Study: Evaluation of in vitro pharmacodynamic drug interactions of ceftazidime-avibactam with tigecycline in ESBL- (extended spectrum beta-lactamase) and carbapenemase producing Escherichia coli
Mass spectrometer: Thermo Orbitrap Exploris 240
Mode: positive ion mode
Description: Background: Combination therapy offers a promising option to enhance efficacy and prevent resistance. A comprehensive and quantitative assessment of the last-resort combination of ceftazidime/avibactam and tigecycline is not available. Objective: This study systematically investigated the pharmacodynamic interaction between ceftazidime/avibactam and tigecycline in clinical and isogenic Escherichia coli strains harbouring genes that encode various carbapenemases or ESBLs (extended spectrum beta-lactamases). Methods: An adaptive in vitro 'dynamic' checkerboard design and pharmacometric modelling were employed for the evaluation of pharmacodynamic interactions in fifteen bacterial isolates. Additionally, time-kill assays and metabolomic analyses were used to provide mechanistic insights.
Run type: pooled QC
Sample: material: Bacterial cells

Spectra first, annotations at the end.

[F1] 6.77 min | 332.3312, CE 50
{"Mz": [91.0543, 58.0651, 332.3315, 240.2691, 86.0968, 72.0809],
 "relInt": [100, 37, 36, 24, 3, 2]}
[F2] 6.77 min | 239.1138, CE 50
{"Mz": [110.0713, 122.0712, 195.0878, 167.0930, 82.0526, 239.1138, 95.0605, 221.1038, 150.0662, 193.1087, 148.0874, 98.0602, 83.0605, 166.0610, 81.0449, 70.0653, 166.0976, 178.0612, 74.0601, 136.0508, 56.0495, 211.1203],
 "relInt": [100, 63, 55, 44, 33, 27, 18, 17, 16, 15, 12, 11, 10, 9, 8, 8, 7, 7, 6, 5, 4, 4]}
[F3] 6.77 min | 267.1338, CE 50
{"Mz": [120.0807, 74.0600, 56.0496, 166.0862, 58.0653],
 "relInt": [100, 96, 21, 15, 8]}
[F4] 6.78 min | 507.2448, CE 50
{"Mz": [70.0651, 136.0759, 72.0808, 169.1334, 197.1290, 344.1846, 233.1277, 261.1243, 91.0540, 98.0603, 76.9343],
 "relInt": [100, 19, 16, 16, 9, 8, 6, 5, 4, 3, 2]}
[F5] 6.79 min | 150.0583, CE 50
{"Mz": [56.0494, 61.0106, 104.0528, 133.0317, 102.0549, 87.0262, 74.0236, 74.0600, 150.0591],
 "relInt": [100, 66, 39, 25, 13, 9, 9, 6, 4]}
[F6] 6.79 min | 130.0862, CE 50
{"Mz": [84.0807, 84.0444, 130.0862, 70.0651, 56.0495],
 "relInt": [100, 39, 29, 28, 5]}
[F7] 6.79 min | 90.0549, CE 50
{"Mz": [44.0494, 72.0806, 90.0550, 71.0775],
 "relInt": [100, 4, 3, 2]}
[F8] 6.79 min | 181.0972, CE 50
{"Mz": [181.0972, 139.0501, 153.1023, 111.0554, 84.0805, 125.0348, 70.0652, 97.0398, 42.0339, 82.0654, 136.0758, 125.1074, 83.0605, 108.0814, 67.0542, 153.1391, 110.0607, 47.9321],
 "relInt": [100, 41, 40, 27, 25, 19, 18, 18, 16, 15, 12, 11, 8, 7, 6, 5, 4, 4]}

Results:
F1 (332.3312): Composition C23H42N+; not identified further.
F2 (239.1138): Main product ions: 195.0878 C8H11N4O2+, 122.0712 C6H8N3+, 110.0713 C5H8N3+. Composition C10H15N4O3+; not identified further. Class: Carboxylic acids and derivatives. Possibly formed in the source. (p = 0.99)
F3 (267.1338): Assigned ions: 166.0862 C9H12NO2+, 120.0807 C8H10N+, 74.0600 C3H8NO+, 58.0653 C3H8N+, 56.0496 C3H6N+. Likely formula C13H18N2O4 ([M+H]+, ion C13H19N2O4+). (p = 1.00).
Candidates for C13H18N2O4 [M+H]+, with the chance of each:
- H-Thr-Phe-OH, CC(O)C(N)C(=O)NC(Cc1ccccc1)C(=O)O (0.23)
- something else (0.77)
F4 (507.2448): Likely formula C24H34N4O8 ([M+H]+, ion C24H35N4O8+). Class: Polypeptides.
Candidates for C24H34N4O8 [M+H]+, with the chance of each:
- CC(C)C(NC(=O)C1CCCN1C(=O)C(N)Cc1ccc(O)cc1)C(=O)NC(CCC(=O)O)C(=O)O (in silico) (0.21)
- something else (0.79)
F5 (150.0583): Fragment formulas: 133.0317 C5H9O2S+, 104.0528 C4H10NS+, 61.0106 C2H5S+, 56.0494 C3H6N+. C5H11NO2S, seen as [M+H]+. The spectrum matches Methionine, C(CSC)C(N)C(=O)O (MSI level 2).
F6 (130.0862): Composition C6H12NO2+; not identified further. Possibly formed in the source.
F7 (90.0549): Composition C3H8NO2+; not identified further.
Candidates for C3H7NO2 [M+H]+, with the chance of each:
- Alanine, CC(N)C(=O)O (0.05)
- Sarcosine, CNCC(=O)O (0.04)
- beta-Alanine, NCCC(=O)O (0.03)
- something else (0.88)
F8 (181.0972): Fragments: 153.1023 C8H13N2O+, 139.0501 C6H7N2O2+, 125.0348 C5H5N2O2+, 111.0554 C5H7N2O+, 84.0805 C5H10N+, 70.0652 C4H8N+. Composition C9H13N2O2+; not identified further. (p = 0.98)
